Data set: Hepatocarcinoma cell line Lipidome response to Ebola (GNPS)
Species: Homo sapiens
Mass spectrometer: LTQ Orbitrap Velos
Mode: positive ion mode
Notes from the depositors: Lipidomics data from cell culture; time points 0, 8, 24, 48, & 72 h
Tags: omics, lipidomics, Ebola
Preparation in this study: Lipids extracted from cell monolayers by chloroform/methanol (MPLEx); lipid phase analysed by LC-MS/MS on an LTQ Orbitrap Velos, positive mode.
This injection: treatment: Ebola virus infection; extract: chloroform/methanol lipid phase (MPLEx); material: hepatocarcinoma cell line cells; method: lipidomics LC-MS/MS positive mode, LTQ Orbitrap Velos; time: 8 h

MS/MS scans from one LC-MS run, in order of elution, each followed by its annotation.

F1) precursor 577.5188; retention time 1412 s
[93.070:37][C7H9+]  [95.085:312][C7H11+]
[97.065:10]  [97.101:159][C7H13+]
[99.081:10]  [107.086:42][C8H11+]
[109.101:237][C8H13+]  [111.081:18][C7H11O+]
[111.117:72][C8H15+]  [113.096:9]
[121.101:150][C9H13+]  [123.117:129][C9H15+]
[125.097:16][C8H13O+]  [125.133:23][C9H17+]
[135.117:157][C10H15+]  [137.133:67][C10H17+]
[139.112:23][C9H15O+]  [149.133:81][C11H17+]
[151.148:46][C11H19+]  [153.128:14][C10H17O+]
[163.149:24][C12H19+]  [165.164:36][C12H21+]
[177.163:9]  [179.180:9]
[191.180:8]  [219.211:11]
[221.227:24][C16H29+]  [237.222:21][C16H29O+]
[239.237:107][C16H31O+]  [247.243:73][C18H31+]
[265.253:148][C18H33O+]  [313.274:27][C19H37O3+]
[577.520:1000][C37H69O4+ precursor]
What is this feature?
Composition C37H69O4+; not identified further. Class: Glycerolipids.

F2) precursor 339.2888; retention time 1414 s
[93.070:27][C7H9+]  [95.085:106][C7H11+]
[97.065:13][C6H9O+]  [97.101:91][C7H13+]
[99.080:5][C6H11O+]  [107.086:35][C8H11+]
[109.101:80][C8H13+]  [111.080:19][C7H11O+]
[111.117:37][C8H15+]  [121.101:95][C9H13+]
[123.117:31][C9H15+]  [125.096:19][C8H13O+]
[125.133:6][C9H17+]  [135.117:100][C10H15+]
[137.133:12][C10H17+]  [139.112:27][C9H15O+]
[149.133:54][C11H17+ (C10H22O3 lost)]  [151.148:13][C11H19+ (C10H20O3 lost)]
[153.128:17][C10H17O+ (C11H22O2 lost)]  [163.148:25][C12H19+ (C9H20O3 lost)]
[165.164:13][C12H21+ (C9H18O3 lost)]  [167.143:9][C11H19O+ (C10H20O2 lost)]
[177.164:14][C13H21+ (C8H18O3 lost)]  [191.180:11][C14H23+ (C7H16O3 lost)]
[247.243:49][C18H31+ (C3H8O3 lost)]  [265.253:57][C18H33O+ (C3H6O2 lost)]
[339.290:1000][C21H39O3+ precursor]
Best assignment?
Composition C21H39O3+; not identified further.

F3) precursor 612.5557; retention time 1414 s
[95.086:133][C7H11+]  [132.953:81]
[156.178:92]  [250.042:99]
[253.176:88]  [255.232:196][C16H31O2+]
[264.269:1000][C18H34N+]  [283.263:348][C18H35O2+]
[284.288:116]  [313.274:641][C19H37O3+]
[330.831:110]  [339.290:634][C21H39O3+]
[341.305:230][C21H41O3+]  [411.870:113]
[492.357:81]  [577.519:377][C37H69O4+ (H2O + NH3 lost)]
[594.583:408]
Identity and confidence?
Composition C37H74NO5+; not identified further. Class: Glycerolipids.

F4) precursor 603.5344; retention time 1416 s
[91.054:10]  [93.070:65][C7H9+]
[95.085:335][C7H11+]  [97.065:14][C6H9O+]
[97.101:211][C7H13+]  [99.080:19][C6H11O+]
[107.086:78][C8H11+]  [109.101:237][C8H13+]
[111.081:30][C7H11O+]  [111.117:91][C8H15+]
[113.096:15][C7H13O+]  [121.101:266][C9H13+]
[123.117:110][C9H15+]  [125.096:26][C8H13O+]
[125.133:19][C9H17+]  [135.117:280][C10H15+]
[137.133:51][C10H17+]  [139.112:48][C9H15O+]
[147.117:10]  [149.133:134][C11H17+]
[151.148:53][C11H19+]  [153.128:36][C10H17O+]
[163.149:52][C12H19+]  [165.164:46][C12H21+]
[177.164:24][C13H21+]  [179.180:13]
[191.180:23][C14H23+]  [205.196:12]
[247.243:146][C18H31+]  [264.269:28]
[265.253:262][C18H33O+]  [291.269:29][C20H35O+]
[293.286:11]  [339.290:45][C21H39O3+]
[529.500:11]  [603.535:1000][C39H71O4+ precursor]
Which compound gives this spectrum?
Likely formula C39H72O5 ([M+H-H2O]+, ion C39H71O4+). Class: Glycerolipids.

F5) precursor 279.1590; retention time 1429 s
[104.087:26]  [107.867:22]
[149.024:1000][C8H5O3+ (C8H18O lost)]  [184.067:25]
[211.119:22]  [252.100:28]
[261.219:26]  [279.157:107][C16H23O4+ precursor]
Identity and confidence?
Likely formula C16H22O4 ([M+H]+, ion C16H23O4+).
Candidates for C16H22O4 [M+H]+, with the chance of each: Diisobutyl phthalate, CC(C)COC(=O)c1ccccc1C(=O)OCC(C)C, p=0.29; Dibutyl phthalate, CCCCOC(=O)c1ccccc1C(=O)OCCCC, p=0.08; Octyl hydrogen phthalate, CCCCCCCCOC(=O)c1ccccc1C(=O)O, p=0.07; something else, p=0.56

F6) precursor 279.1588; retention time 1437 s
[125.945:24]  [130.960:23]
[149.024:1000][C8H5O3+ (C8H18O lost)]  [155.141:27]
[192.887:23]  [241.910:28]
[245.087:25]  [279.158:139][C16H23O4+ precursor]
Annotation?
Likely formula C16H22O4 ([M+H]+, ion C16H23O4+). Class: Benzene and substituted derivatives.
Candidates for C16H22O4 [M+H]+, with the chance of each: Dibutyl phthalate, CCCCOC(=O)c1ccccc1C(=O)OCCCC, p=0.29; Diisobutyl phthalate, CC(C)COC(=O)c1ccccc1C(=O)OCC(C)C, p=0.07; Octyl hydrogen phthalate, CCCCCCCCOC(=O)c1ccccc1C(=O)O, p=0.06; something else, p=0.58

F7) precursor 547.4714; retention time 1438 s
[91.054:10]  [93.070:98][C7H9+]
[95.085:325][C7H11+]  [97.065:22][C6H9O+]
[97.101:206][C7H13+]  [99.080:14]
[107.086:112][C8H11+]  [109.101:196][C8H13+]
[111.081:41][C7H11O+]  [111.117:131][C8H15+]
[113.096:17]  [121.101:416][C9H13+]
[123.117:177][C9H15+]  [125.096:18][C8H13O+]
[125.132:15]  [127.112:22][C8H15O+]
[135.117:416][C10H15+]  [137.133:141][C10H17+]
[139.112:30][C9H15O+]  [141.128:18]
[149.133:188][C11H17+]  [151.149:35][C11H19+]
[153.128:65][C10H17O+]  [163.148:68][C12H19+]
[167.143:24][C11H19O+]  [177.164:37][C13H21+]
[219.211:199][C16H27+]  [237.222:442][C16H29O+]
[547.473:1000][C35H63O4+ precursor]
Annotation?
Likely formula C35H64O5 ([M+H-H2O]+, ion C35H63O4+). Class: Glycerolipids.

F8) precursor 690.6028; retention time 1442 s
[93.070:97][C7H9+]  [95.085:278][C7H11+]
[97.065:101][C6H9O+]  [97.101:116][C7H13+]
[98.053:49]  [107.085:92][C8H11+]
[109.102:217][C8H13+]  [111.044:59][C6H7O2+]
[121.101:182][C9H13+]  [123.117:100][C9H15+]
[135.117:152][C10H15+]  [149.132:94]
[174.213:61]  [193.847:60]
[219.214:61]  [265.249:81]
[283.263:91][C18H35O2+]  [299.276:86]
[317.284:96][C22H37O+]  [339.290:1000][C21H39O3+]
[391.323:536][C25H43O3+]  [418.107:68]
[426.435:65]  [454.184:57]
[520.288:55]  [533.529:58][C36H69O2+ (C7H11NO3 lost)]
[586.743:60]  [655.574:115]
[658.725:56]  [681.325:72]
Identity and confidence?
Likely formula C43H76O5 ([M+NH4]+, ion C43H80NO5+). Class: Glycerolipids.

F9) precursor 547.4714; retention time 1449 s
[91.054:22]  [93.070:183][C7H9+]
[95.085:564][C7H11+]  [97.065:31][C6H9O+]
[97.101:337][C7H13+]  [99.080:25]
[107.086:185][C8H11+]  [109.101:304][C8H13+]
[111.081:75][C7H11O+]  [111.117:205][C8H15+]
[113.096:24]  [121.101:665][C9H13+]
[123.117:254][C9H15+]  [125.096:29][C8H13O+]
[125.133:24]  [127.112:28][C8H15O+]
[135.117:625][C10H15+]  [137.133:217][C10H17+]
[139.112:50][C9H15O+]  [141.128:18]
[149.133:284][C11H17+]  [151.148:56][C11H19+]
[153.128:90][C10H17O+]  [155.144:15]
[163.148:108][C12H19+]  [167.143:35][C11H19O+]
[177.164:61][C13H21+]  [219.211:262][C16H27+]
[237.222:523][C16H29O+]  [305.138:18]
[311.258:32][C19H35O3+]  [547.474:1000][C35H63O4+ precursor]
What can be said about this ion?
Likely formula C35H64O5 ([M+H-H2O]+, ion C35H63O4+).

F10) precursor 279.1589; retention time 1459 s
[113.021:22]  [113.980:23]
[137.096:37]  [141.846:23]
[144.910:21]  [149.024:1000][C8H5O3+ (C8H18O lost)]
[151.150:25]  [177.130:25]
[279.158:134][C16H23O4+ precursor]
What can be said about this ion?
Likely formula C16H22O4 ([M+H]+, ion C16H23O4+). Class: Benzene and substituted derivatives.
Candidates for C16H22O4 [M+H]+, with the chance of each: Dibutyl phthalate, CCCCOC(=O)c1ccccc1C(=O)OCCCC, p=0.46; Diisobutyl phthalate, CC(C)COC(=O)c1ccccc1C(=O)OCC(C)C, p=0.07; Octyl hydrogen phthalate, CCCCCCCCOC(=O)c1ccccc1C(=O)O, p=0.05; something else, p=0.42

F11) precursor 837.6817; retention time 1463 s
[146.982:152][C2H5NaO4P+]  [614.625:25]
[632.636:25]  [654.618:1000]
[655.621:382]  [778.610:434][C44H86NNaO6P+ (C3H9N lost)]
[779.615:178]  [837.683:34][C47H95N2NaO6P+ precursor]
What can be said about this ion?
Likely formula C47H95N2O6P ([M+Na]+, ion C47H95N2NaO6P+). Class: Sphingolipids.

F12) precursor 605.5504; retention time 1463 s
[93.070:59][C7H9+]  [95.085:564][C7H11+]
[96.089:21]  [97.065:14]
[97.101:290][C7H13+]  [99.080:21]
[107.086:65][C8H11+]  [109.101:390][C8H13+]
[110.104:17]  [111.081:20]
[111.117:147][C8H15+]  [121.101:220][C9H13+]
[123.117:199][C9H15+]  [125.133:36][C9H17+]
[135.117:215][C10H15+]  [137.133:91][C10H17+]
[139.112:25][C9H15O+]  [149.133:117][C11H17+]
[151.148:62][C11H19+]  [153.128:22]
[163.148:46][C12H19+]  [165.164:47][C12H21+]
[177.164:19]  [179.180:18]
[191.180:16]  [239.238:23][C16H31O+]
[247.243:96][C18H31+]  [249.259:24][C18H33+]
[265.253:184][C18H33O+]  [266.257:18]
[267.269:71][C18H35O+]  [275.274:18]
[293.285:33][C20H37O+]  [341.304:15]
[605.551:1000][C39H73O4+ precursor]
Which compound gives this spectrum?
Composition C39H73O4+; not identified further. Class: Glycerolipids.
